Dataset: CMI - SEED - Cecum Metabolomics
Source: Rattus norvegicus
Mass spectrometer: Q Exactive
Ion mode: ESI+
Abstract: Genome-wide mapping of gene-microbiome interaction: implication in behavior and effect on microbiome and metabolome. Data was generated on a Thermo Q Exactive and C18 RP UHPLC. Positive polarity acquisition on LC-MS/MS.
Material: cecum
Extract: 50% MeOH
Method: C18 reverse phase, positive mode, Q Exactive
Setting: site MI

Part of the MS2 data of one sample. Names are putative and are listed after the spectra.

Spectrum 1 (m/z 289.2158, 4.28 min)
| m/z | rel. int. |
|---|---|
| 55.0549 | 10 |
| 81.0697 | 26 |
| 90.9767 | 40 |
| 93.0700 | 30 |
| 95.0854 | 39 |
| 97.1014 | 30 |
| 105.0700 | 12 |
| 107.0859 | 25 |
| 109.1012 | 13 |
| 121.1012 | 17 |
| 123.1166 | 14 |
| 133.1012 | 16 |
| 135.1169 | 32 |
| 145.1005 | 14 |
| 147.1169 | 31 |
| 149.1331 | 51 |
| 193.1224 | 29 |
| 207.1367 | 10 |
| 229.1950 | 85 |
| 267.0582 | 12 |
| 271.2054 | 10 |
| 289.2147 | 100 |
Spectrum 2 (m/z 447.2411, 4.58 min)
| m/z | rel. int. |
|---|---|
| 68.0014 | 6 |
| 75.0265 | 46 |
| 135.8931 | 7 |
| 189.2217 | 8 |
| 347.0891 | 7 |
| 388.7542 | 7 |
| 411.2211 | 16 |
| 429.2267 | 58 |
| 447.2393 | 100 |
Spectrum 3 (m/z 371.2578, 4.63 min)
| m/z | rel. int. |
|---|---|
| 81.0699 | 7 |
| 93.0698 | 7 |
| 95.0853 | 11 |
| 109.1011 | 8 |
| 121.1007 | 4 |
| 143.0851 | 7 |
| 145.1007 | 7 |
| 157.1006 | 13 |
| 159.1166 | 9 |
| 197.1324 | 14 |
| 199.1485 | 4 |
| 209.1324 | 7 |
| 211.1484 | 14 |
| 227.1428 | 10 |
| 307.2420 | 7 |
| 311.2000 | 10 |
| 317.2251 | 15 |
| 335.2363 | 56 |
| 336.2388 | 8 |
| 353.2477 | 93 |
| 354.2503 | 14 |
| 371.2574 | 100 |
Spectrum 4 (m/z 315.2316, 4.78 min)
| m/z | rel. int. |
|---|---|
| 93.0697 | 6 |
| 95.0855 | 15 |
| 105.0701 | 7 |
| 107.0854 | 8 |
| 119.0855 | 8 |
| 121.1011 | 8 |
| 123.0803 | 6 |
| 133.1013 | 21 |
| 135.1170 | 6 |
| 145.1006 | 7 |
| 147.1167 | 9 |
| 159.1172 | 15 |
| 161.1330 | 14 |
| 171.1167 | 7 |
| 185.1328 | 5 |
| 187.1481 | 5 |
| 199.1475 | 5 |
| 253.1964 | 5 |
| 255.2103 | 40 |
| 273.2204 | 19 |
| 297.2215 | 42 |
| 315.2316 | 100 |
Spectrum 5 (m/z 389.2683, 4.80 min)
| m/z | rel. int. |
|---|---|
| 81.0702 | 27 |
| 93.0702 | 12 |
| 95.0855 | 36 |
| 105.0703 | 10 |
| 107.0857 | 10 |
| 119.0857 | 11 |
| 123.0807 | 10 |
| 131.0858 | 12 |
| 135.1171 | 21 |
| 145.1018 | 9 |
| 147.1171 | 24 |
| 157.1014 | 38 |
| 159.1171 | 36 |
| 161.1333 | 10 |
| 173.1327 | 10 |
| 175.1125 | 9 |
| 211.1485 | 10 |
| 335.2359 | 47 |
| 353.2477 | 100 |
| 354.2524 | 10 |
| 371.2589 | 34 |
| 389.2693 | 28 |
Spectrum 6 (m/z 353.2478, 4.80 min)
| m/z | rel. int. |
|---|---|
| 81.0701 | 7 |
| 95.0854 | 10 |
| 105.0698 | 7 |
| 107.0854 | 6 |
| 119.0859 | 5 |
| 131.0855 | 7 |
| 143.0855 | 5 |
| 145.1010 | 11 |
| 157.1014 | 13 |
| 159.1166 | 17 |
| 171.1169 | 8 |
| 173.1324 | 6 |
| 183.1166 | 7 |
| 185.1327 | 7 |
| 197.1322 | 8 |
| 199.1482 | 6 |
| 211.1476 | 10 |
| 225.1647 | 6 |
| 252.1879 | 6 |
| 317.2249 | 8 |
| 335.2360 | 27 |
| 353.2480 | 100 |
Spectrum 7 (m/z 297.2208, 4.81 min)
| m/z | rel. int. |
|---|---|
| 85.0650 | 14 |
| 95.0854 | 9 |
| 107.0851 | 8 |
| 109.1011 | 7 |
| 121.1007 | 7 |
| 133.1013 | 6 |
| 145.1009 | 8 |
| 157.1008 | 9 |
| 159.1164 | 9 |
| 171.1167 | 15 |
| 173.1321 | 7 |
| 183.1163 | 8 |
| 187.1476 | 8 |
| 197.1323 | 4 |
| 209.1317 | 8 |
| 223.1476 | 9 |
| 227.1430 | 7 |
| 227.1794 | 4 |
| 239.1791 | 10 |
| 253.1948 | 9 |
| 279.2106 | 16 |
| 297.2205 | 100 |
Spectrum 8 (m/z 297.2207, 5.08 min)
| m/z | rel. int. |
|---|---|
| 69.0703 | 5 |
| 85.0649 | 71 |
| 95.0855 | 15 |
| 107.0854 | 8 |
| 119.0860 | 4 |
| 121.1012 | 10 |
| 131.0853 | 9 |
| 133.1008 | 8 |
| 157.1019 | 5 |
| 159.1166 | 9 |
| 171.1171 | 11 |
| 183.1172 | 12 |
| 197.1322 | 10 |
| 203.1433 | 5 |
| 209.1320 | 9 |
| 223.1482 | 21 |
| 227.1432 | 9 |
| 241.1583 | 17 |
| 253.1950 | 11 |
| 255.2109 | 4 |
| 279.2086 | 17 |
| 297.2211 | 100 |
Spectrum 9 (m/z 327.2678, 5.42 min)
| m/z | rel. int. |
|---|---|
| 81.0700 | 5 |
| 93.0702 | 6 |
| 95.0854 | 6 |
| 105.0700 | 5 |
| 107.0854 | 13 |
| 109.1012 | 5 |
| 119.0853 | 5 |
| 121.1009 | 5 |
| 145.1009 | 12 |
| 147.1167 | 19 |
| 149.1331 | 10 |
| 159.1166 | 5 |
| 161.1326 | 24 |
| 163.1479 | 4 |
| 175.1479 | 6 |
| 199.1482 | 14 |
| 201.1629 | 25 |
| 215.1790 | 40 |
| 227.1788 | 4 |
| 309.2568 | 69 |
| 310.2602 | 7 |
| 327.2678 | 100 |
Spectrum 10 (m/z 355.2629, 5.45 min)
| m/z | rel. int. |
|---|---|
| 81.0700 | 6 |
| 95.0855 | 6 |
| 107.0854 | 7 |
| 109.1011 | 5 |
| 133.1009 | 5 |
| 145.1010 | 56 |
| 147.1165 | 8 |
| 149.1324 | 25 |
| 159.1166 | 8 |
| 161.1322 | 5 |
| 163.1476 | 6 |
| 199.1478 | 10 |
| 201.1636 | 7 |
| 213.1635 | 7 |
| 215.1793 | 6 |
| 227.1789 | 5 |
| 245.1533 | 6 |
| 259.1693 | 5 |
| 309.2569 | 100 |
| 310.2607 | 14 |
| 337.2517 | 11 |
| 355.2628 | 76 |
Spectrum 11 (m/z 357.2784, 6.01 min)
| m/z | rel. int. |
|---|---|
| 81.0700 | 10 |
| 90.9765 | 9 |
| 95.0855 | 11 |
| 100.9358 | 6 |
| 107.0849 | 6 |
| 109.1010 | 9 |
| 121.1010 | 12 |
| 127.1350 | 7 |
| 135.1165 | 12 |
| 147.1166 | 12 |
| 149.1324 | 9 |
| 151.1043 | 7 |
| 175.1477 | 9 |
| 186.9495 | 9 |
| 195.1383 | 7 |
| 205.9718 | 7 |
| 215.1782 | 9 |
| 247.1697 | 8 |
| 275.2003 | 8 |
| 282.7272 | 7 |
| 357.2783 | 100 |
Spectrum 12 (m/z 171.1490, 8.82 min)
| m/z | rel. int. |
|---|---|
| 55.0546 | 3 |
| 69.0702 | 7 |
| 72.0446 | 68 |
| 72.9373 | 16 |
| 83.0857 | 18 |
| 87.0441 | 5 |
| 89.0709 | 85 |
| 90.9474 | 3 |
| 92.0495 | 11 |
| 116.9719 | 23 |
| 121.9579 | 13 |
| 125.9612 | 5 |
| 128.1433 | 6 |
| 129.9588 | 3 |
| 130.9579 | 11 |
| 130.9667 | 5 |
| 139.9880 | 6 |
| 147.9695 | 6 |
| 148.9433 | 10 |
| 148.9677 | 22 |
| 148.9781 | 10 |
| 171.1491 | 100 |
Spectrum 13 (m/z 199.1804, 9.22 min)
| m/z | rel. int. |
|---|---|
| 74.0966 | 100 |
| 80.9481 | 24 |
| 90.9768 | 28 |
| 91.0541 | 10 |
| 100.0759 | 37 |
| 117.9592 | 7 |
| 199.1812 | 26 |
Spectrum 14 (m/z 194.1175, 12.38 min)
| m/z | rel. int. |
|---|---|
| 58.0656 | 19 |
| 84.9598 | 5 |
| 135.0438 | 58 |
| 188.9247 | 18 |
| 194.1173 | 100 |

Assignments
1 (289.2158): The ion is C19H29O2+.
Candidates, with the chance of each: Oxandrolone, CC12COC(=O)CC1CCC1C2CCC2(C)C1CCC2(C)O as [M+H-H2O]+ 14%; CC1(C)CCC2=C1CCC1C2CCC2CC(=O)OCC21C as [M+H]+ 9%; other 77%
Assigned peaks: 289.2147 = C19H29O2+ precursor; 271.2054 = C19H27O+ (loss of H2O); 229.1950 = C17H25+ (loss of C2H4O2); 193.1224 = C12H17O2+ (loss of C7H12); 149.1331 = C11H17+; 147.1169 = C11H15+; 145.1005 = C11H13+; 135.1169 = C10H15+; 133.1012 = C10H13+; 123.1166 = C9H15+; 121.1012 = C9H13+; 109.1012 = C8H13+; 107.0859 = C8H11+; 105.0700 = C8H9+; 97.1014 = C7H13+; 95.0854 = C7H11+; 93.0700 = C7H9+; 81.0697 = C6H9+; 55.0549 = C4H7+
2 (447.2411): Not annotated.
3 (371.2578): The ion is C24H35O3+. Class: Steroids and steroid derivatives.
Assigned peaks: 371.2574 = C24H35O3+ precursor; 353.2477 = C24H33O2+ (loss of H2O); 335.2363 = C24H31O+ (loss of 2 H2O); 317.2251 = C24H29+ (loss of 3 H2O); 311.2000 = C21H27O2+ (loss of C3H8O); 307.2420 = C23H31+ (loss of CH2O2 + H2O); 227.1428 = C16H19O+; 211.1484 = C16H19+; 209.1324 = C16H17+; 199.1485 = C15H19+; 197.1324 = C15H17+; 159.1166 = C12H15+; 157.1006 = C12H13+; 145.1007 = C11H13+; 143.0851 = C11H11+; 121.1007 = C9H13+; 109.1011 = C8H13+; 95.0853 = C7H11+; 93.0698 = C7H9+; 81.0699 = C6H9+
4 (315.2316): The ion is C21H31O2+. Class: Steroids and steroid derivatives.
Candidates, with the chance of each: 5beta-pregn-11-ene-3,20-dione, CC(=O)C1CCC2C3CCC4CC(=O)CCC4(C)C3C=CC12C as [M+H]+ 37%; 5beta-dihydrodeoxycorticosterone, CC12CCC(=O)CC1CCC1C2CCC2(C)C(C(=O)CO)CCC12 as [M+H-H2O]+ 4%; other 59%
Assigned peaks: 315.2316 = C21H31O2+ precursor; 297.2215 = C21H29O+ (loss of H2O); 273.2204 = C19H29O+ (loss of C2H2O); 255.2103 = C19H27+ (loss of C2H4O2); 199.1475 = C15H19+; 187.1481 = C14H19+; 185.1328 = C14H17+; 171.1167 = C13H15+; 161.1330 = C12H17+; 159.1172 = C12H15+; 147.1167 = C11H15+; 145.1006 = C11H13+; 135.1170 = C10H15+; 133.1013 = C10H13+; 123.0803 = C8H11O+; 121.1011 = C9H13+; 119.0855 = C9H11+; 107.0854 = C8H11+; 105.0701 = C8H9+; 95.0855 = C7H11+; 93.0697 = C7H9+
5 (389.2683): The ion is C24H37O4+.
Candidates, with the chance of each: CC(CCC(=O)O)C1CCC2C3C(=O)C(O)C4CC(O)CCC4(C)C3CCC12C as [M+H-H2O]+ 30%; 9(11),(5beta)-Cholenic acid-3alpha-ol-12-one, CC(CCC(=O)O)C1CCC2C3CCC4CC(O)CCC4(C)C3=CC(=O)C12C as [M+H]+ 7%; 3beta-Hydroxy-11-oxo-5beta-chol-8-en-24-oic Acid, CC(CCC(=O)O)C1CCC2C3=C(C(=O)CC21C)C1(C)CCC(O)CC1CC3 as [M+H]+ 5%; 3,6-Diketocholanic acid, CC(CCC(=O)O)C1CCC2C3CC(=O)C4CC(=O)CCC4(C)C3CCC12C as [M+H]+ 4%; other 54%
Assigned peaks: 389.2693 = C24H37O4+ precursor; 371.2589 = C24H35O3+ (loss of H2O); 353.2477 = C24H33O2+ (loss of 2 H2O); 335.2359 = C24H31O+ (loss of 3 H2O); 211.1485 = C16H19+; 175.1125 = C12H15O+; 173.1327 = C13H17+; 161.1333 = C12H17+; 159.1171 = C12H15+; 157.1014 = C12H13+; 147.1171 = C11H15+; 145.1018 = C11H13+; 135.1171 = C10H15+; 131.0858 = C10H11+; 123.0807 = C8H11O+; 119.0857 = C9H11+; 107.0857 = C8H11+; 105.0703 = C8H9+; 95.0855 = C7H11+; 93.0702 = C7H9+; 81.0702 = C6H9+
6 (353.2478): The ion is C24H33O2+. Class: Steroids and steroid derivatives. May be an in-source fragment.
Assigned peaks: 353.2480 = C24H33O2+ precursor; 335.2360 = C24H31O+ (loss of H2O); 317.2249 = C24H29+ (loss of 2 H2O); 252.1879 = C19H24+•; 211.1476 = C16H19+; 199.1482 = C15H19+; 197.1322 = C15H17+; 185.1327 = C14H17+; 183.1166 = C14H15+; 173.1324 = C13H17+; 171.1169 = C13H15+; 159.1166 = C12H15+; 157.1014 = C12H13+; 145.1010 = C11H13+; 143.0855 = C11H11+; 131.0855 = C10H11+; 119.0859 = C9H11+; 107.0854 = C8H11+; 105.0698 = C8H9+; 95.0854 = C7H11+; 81.0701 = C6H9+
7 (297.2208): Ion formula probably C21H29O+.
Assigned peaks: 297.2205 = C21H29O+ precursor; 279.2106 = C21H27+ (loss of H2O); 253.1948 = C19H25+ (loss of C2H4O); 239.1791 = C18H23+ (loss of C3H6O); 227.1794 = C17H23+ (loss of C4H6O); 227.1430 = C16H19O+ (loss of C5H10); 223.1476 = C17H19+ (loss of C4H10O); 209.1317 = C16H17+ (loss of C5H12O); 197.1323 = C15H17+; 187.1476 = C14H19+; 183.1163 = C14H15+; 173.1321 = C13H17+; 171.1167 = C13H15+; 159.1164 = C12H15+; 157.1008 = C12H13+; 145.1009 = C11H13+; 133.1013 = C10H13+; 121.1007 = C9H13+; 109.1011 = C8H13+; 107.0851 = C8H11+; 95.0854 = C7H11+; 85.0650 = C5H9O+
8 (297.2207): The ion is C21H29O+.
Assigned peaks: 297.2211 = C21H29O+ precursor; 255.2109 = C19H27+ (loss of C2H2O); 253.1950 = C19H25+ (loss of C2H4O); 241.1583 = C17H21O+ (loss of C4H8); 227.1432 = C16H19O+ (loss of C5H10); 223.1482 = C17H19+ (loss of C4H10O); 209.1320 = C16H17+ (loss of C5H12O); 203.1433 = C14H19O+ (loss of C7H10); 197.1322 = C15H17+; 183.1172 = C14H15+; 171.1171 = C13H15+; 159.1166 = C12H15+; 157.1019 = C12H13+; 133.1008 = C10H13+; 131.0853 = C10H11+; 121.1012 = C9H13+; 119.0860 = C9H11+; 107.0854 = C8H11+; 95.0855 = C7H11+; 85.0649 = C5H9O+; 69.0703 = C5H9+
9 (327.2678): The ion is C23H35O+.
Candidates, with the chance of each: C=C1C=CCC23CCC4C(CCC5CC(O)CCC54C)C2CCC13 as [M+H]+ 18%; C#CC(C)C1CCC2C3CC=C4CC(O)CCC4(C)C3CCC12C as [M+H]+ 9%; CC1CC(O)CC2CCC3=C4CCC5CCCCC5C4=CCC3C12 as [M+H]+ 5%; C=C=CC(O)C1CCC2C3CCC4CC(O)CCC4(C)C3CCC12C as [M+H-H2O]+ 4%; other 64%
Assigned peaks: 327.2678 = C23H35O+ precursor; 309.2568 = C23H33+ (loss of H2O); 227.1788 = C17H23+; 215.1790 = C16H23+; 201.1629 = C15H21+; 199.1482 = C15H19+; 175.1479 = C13H19+; 163.1479 = C12H19+; 161.1326 = C12H17+; 159.1166 = C12H15+; 149.1331 = C11H17+; 147.1167 = C11H15+; 145.1009 = C11H13+; 121.1009 = C9H13+; 119.0853 = C9H11+; 109.1012 = C8H13+; 107.0854 = C8H11+; 105.0700 = C8H9+; 95.0854 = C7H11+; 93.0702 = C7H9+; 81.0700 = C6H9+
10 (355.2629): The ion is C24H35O2+. Class: Steroids and steroid derivatives.
Assigned peaks: 355.2628 = C24H35O2+ precursor; 337.2517 = C24H33O+ (loss of H2O); 309.2569 = C23H33+ (loss of CH2O2); 259.1693 = C17H23O2+ (loss of C7H12); 245.1533 = C16H21O2+; 227.1789 = C17H23+; 215.1793 = C16H23+; 213.1635 = C16H21+; 201.1636 = C15H21+; 199.1478 = C15H19+; 163.1476 = C12H19+; 161.1322 = C12H17+; 159.1166 = C12H15+; 149.1324 = C11H17+; 147.1165 = C11H15+; 145.1010 = C11H13+; 133.1009 = C10H13+; 109.1011 = C8H13+; 107.0854 = C8H11+; 95.0855 = C7H11+; 81.0700 = C6H9+
11 (357.2784): The ion is C24H37O2+.
Assigned peaks: 357.2783 = C24H37O2+ precursor; 275.2003 = C18H27O2+ (loss of C6H10); 247.1697 = C16H23O2+; 195.1383 = C12H19O2+; 175.1477 = C13H19+; 149.1324 = C11H17+; 147.1166 = C11H15+; 135.1165 = C10H15+; 121.1010 = C9H13+; 109.1010 = C8H13+; 107.0849 = C8H11+; 95.0855 = C7H11+; 81.0700 = C6H9+
12 (171.1490): C9H19N2O+; most likely C9H18N2O as [M+H]+. No structure assigned.
Candidates for C9H18N2O [M+H]+, with the chance of each: 3-Cyclohexyl-1,1-dimethylurea, CN(C)C(=O)NC1CCCCC1 31%; other 69%
Assigned peaks: 171.1491 = C9H19N2O+ precursor; 128.1433 = C8H18N+ (loss of HNCO); 92.0495 = C6H6N+ (loss of C3H13NO); 89.0709 = C3H9N2O+ (loss of C6H10); 83.0857 = C6H11+ (loss of C3H8N2O); 72.0446 = C3H6NO+ (loss of C6H13N); 69.0702 = C5H9+
13 (199.1804): C11H23N2O+; most likely C11H22N2O as [M+H]+. No structure assigned. Class: Organic carbonic acids and derivatives.
Candidates for C11H22N2O [M+H]+, with the chance of each: 3-cyclohexyl-1,1-diethylurea, CCN(CC)C(=O)NC1CCCCC1 27%; other 73%
Assigned peaks: 199.1812 = C11H23N2O+ precursor; 100.0759 = C5H10NO+ (loss of C6H13N); 91.0541 = C7H7+; 74.0966 = C4H12N+
14 (194.1175): C11H16NO2+; most likely C11H15NO2 as [M+H]+. No structure assigned.
Candidates for C11H15NO2 [M+H]+, with the chance of each: 1,3-Benzodioxolylbutanamine, CCC(N)Cc1ccc2c(c1)OCO2 10%; CNC(C)Cc1cccc(C(=O)O)c1 (in silico) 5%; 3-[[ethyl(methyl)amino]methyl]benzoic acid, CCN(C)Cc1cccc(C(=O)O)c1 3%; other 82%
Assigned peaks: 194.1173 = C11H16NO2+ precursor; 135.0438 = C8H7O2+ (loss of C3H9N); 58.0656 = C3H8N+
